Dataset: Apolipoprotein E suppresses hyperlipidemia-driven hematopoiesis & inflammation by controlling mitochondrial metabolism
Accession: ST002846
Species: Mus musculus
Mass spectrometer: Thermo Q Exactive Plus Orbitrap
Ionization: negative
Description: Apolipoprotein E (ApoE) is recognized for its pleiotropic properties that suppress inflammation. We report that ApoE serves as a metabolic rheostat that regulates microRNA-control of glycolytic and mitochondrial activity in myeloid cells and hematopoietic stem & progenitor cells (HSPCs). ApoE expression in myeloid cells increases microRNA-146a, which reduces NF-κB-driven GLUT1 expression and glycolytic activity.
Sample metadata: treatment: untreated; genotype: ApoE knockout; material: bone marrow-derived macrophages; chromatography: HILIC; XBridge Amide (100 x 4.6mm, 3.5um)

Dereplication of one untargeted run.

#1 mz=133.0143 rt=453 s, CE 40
    71.0139;33 = C3H3O2- loss of CH2O3
    72.9933;41 = C2HO3- loss of C2H4O2
    87.0454;32
    115.0041;100 = C4H3O4- loss of H2O
Call: Composition C4H5O5-; not identified further. Estimated probability 1.00.

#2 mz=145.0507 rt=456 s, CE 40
    59.0136;57 = C2H3O2- loss of C4H6O2
    71.0140;26 = C3H3O2- loss of C3H6O2
    75.0088;21 = C2H3O3- loss of C4H6O
    85.0300;74 = C4H5O2- loss of C2H4O2
    87.0090;36 = C3H3O3- loss of C3H6O
    89.0250;28 = C3H5O3- loss of C3H4O
    90.0460;17
    99.0089;25 = C4H3O3- loss of C2H6O
    103.0594;24
    129.0195;100 = C5H5O4- loss of CH4
Call: Composition C6H9O4-; not identified further. Estimated probability 1.00.

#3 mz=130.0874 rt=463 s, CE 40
    58.0297;5 = C2H4NO- loss of C4H8O
    69.0348;4 = C4H5O- loss of C2H7NO
    86.0617;4
    87.0455;60 = C4H7O2- loss of C2H5N
    88.0407;100 = C3H6NO2- loss of C3H6
    113.0247;7
    130.0875;16 = precursor
Call: Composition C6H12NO2-; not identified further. Likely class: Carboxylic acids and derivatives. Estimated probability 1.00.

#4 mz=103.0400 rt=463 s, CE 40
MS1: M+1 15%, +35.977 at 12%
    57.0344;47 = C3H5O- loss of CH2O2
    59.0138;100 = C2H3O2- loss of C2H4O
    61.9884;13
    73.0298;19 = C3H5O2- loss of CH2O
    103.0401;72 = precursor
Call: Composition C4H7O3-; not identified further. Likely class: Organooxygen compounds. Estimated probability 1.00.

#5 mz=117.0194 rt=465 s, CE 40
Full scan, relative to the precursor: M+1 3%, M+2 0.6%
    73.0297;100 = C3H5O2- loss of CO2
    99.0088;9 = C4H3O3- loss of H2O
    117.0194;28 = precursor
Call: Composition C4H5O4-; not identified further. Estimated probability 1.00.

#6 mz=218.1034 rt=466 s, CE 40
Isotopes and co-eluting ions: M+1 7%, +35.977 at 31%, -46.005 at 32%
    71.0140;12 = C3H3O2-
    71.0504;10 = C4H7O- (piece *C(C)(C)CO)
    88.0407;100 = C3H6NO2-
    99.0453;3 = C5H7O2-
    146.0825;63 = C6H12NO3- (piece *NC(=O)C(O)C(C)(C)CO)
    218.1047;4 = precursor
Call: Neutral formula C9H17NO5 ([M-H]-); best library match pantothenic acid, SMILES CC(C)(CO)C(O)C(=O)NCCC(=O)O. (Organic oxygen compounds > Organooxygen compounds)

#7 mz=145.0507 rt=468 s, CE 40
    57.0344;11 = C3H5O- loss of C3H4O3
    59.0138;80 = C2H3O2- loss of C4H6O2
    71.0140;13 = C3H3O2- loss of C3H6O2
    71.0504;11 = C4H7O- loss of C2H2O3
    73.0296;6 = C3H5O2- loss of C3H4O2
    75.0091;5 = C2H3O3- loss of C4H6O
    83.0508;3
    85.0298;24 = C4H5O2- loss of C2H4O2
    87.0089;7 = C3H3O3- loss of C3H6O
    87.0456;7 = C4H7O2- loss of C2H2O2
    89.0247;12 = C3H5O3- loss of C3H4O
    99.0089;4
    99.0452;100 = C5H7O2- loss of CH2O2
    101.0609;75 = C5H9O2- loss of CO2
    103.0386;3
    103.0591;4
    129.0198;13 = C5H5O4- loss of CH4
    129.0562;6
    142.8704;3
Call: Composition C6H9O4-; not identified further. Estimated probability 1.00.

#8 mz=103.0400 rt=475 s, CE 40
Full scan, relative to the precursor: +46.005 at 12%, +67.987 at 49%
    57.0345;15 = C3H5O- loss of CH2O2
    59.0137;74 = C2H3O2- loss of C2H4O
    73.0297;100 = C3H5O2- loss of CH2O
    103.0402;43 = precursor
Call: Composition C4H7O3-; not identified further. Likely class: Organooxygen compounds. Estimated probability 1.00.

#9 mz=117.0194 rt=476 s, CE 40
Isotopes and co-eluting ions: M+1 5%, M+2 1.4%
    59.0137;7 = C2H3O2- loss of C2H2O2
    71.0504;4
    73.0297;100 = C3H5O2- loss of CO2
    99.0087;11 = C4H3O3- loss of H2O
    117.0195;30 = precursor
Call: Composition C4H5O4-; not identified further. Estimated probability 1.00.

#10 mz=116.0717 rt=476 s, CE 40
    59.0137;7 = C2H3O2- loss of C3H7N
    72.0456;11 = C3H6NO- loss of C2H4O
    73.0297;100 = C3H5O2- loss of C2H5N
    74.0249;33 = C2H4NO2- loss of C3H6
    88.0408;5 = C3H6NO2- loss of C2H4
    98.0248;11
    99.0089;12
    116.0719;45 = precursor
Call: Composition C5H10NO2-; not identified further. Likely class: Carboxylic acids and derivatives. Estimated probability 1.00.

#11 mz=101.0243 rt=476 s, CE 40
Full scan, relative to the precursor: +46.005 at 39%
    53.8970;9
    57.0344;76 = C3H5O- loss of CO2
    59.0136;31 = C2H3O2- loss of C2H2O
    60.0170;13
    73.0296;36 = C3H5O2- loss of CO
    101.0245;100 = precursor
Call: Composition C4H5O3-; not identified further. Estimated probability 1.00.

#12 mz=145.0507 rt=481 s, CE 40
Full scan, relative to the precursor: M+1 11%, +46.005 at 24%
    57.0343;3
    59.0138;50 = C2H3O2- loss of C4H6O2
    72.9933;10 = C2HO3- loss of C4H8O
    73.0298;5 = C3H5O2- loss of C3H4O2
    85.0299;19 = C4H5O2- loss of C2H4O2
    87.0090;17 = C3H3O3- loss of C3H6O
    89.0248;100 = C3H5O3- loss of C3H4O
    99.0454;3
    100.0403;9
    101.0608;4
    103.0596;4
    129.0197;3
Call: Composition C6H9O4-; not identified further. Estimated probability 1.00.

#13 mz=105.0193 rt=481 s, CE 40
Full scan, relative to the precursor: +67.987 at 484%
    59.0136;17 = C2H3O2- loss of CH2O2
    72.9932;35 = C2HO3- loss of CH4O
    75.0089;20 = C2H3O3- loss of CH2O
    105.0193;100 = precursor
Call: Composition C3H5O4-; not identified further. Estimated probability 1.00.

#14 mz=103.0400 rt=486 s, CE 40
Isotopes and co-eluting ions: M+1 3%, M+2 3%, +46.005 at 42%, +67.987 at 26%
    57.0344;68 = C3H5O- loss of CH2O2
    59.0137;100 = C2H3O2- loss of C2H4O
    73.0297;75 = C3H5O2- loss of CH2O
    85.0299;28 = C4H5O2- loss of H2O
    101.0244;11
    103.0401;98 = precursor
Call: Composition C4H7O3-; not identified further. Estimated probability 1.00.

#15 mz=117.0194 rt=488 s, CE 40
    59.0137;14 = C2H3O2- loss of C2H2O2
    71.0504;4
    73.0297;100 = C3H5O2- loss of CO2
    99.0089;9 = C4H3O3- loss of H2O
    117.0196;34 = precursor
Call: Composition C4H5O4-; not identified further. Estimated probability 1.00.

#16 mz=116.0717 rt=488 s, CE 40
    59.0137;10 = C2H3O2- loss of C3H7N
    71.0503;2
    72.0457;11 = C3H6NO- loss of C2H4O
    73.0297;65 = C3H5O2- loss of C2H5N
    74.0249;42 = C2H4NO2- loss of C3H6
    88.0407;2
    98.0248;12
    99.0088;6
    99.9259;4
    116.0719;100 = precursor
Call: Composition C5H10NO2-; not identified further. Likely class: Carboxylic acids and derivatives. Estimated probability 1.00.

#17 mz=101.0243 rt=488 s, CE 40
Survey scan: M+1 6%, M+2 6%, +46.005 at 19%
    57.0344;81 = C3H5O- loss of CO2
    59.0137;33 = C2H3O2- loss of C2H2O
    73.0298;71 = C3H5O2- loss of CO
    101.0243;100 = precursor
Call: Composition C4H5O3-; not identified further. Estimated probability 1.00.

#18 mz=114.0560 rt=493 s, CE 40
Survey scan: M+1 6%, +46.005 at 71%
    54.0042;2
    65.9484;2
    70.0297;2 = C3H4NO- loss of C2H4O
    71.0141;6 = C3H3O2- loss of C2H5N
    71.0505;16 = C4H7O- loss of HNCO
    72.0091;2 = C2H2NO2- loss of C3H6
    97.0296;3 = C5H5O2- loss of NH3
    111.0269;2
    114.0562;100 = precursor
Call: C5H8NO2-; most likely C5H9NO2 as [M-H]-. No structure assigned. Estimated probability 0.95.

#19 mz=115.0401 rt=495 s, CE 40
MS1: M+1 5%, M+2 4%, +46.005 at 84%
    59.0139;7 = C2H3O2- loss of C3H4O
    69.8849;3
    71.0140;20 = C3H3O2- loss of C2H4O
    71.0503;100 = C4H7O- loss of CO2
    72.0457;6
    74.0250;24
    97.0293;17 = C5H5O2- loss of H2O
    98.0241;5
    115.0402;80 = precursor
Call: Composition C5H7O3-; not identified further. Likely class: Fatty Acyls. Estimated probability 1.00.

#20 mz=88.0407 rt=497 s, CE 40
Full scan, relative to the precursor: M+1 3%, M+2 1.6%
    52.9719;1
    59.0137;5 = C2H3O2- loss of CH3N
    60.0396;1
    71.0141;3 = C3H3O2- loss of NH3
    88.0407;100 = precursor
Call: C3H6NO2-; most likely C3H7NO2 as [M-H]-. No structure assigned. Estimated probability 0.91.
Chance of each structure for C3H7NO2 [M-H]-: Alanine, CC(N)C(=O)O, p=0.30; beta-Alanine, NCCC(=O)O, p=0.26; Lactamide, CC(O)C(N)=O, p=0.04; other, p=0.40
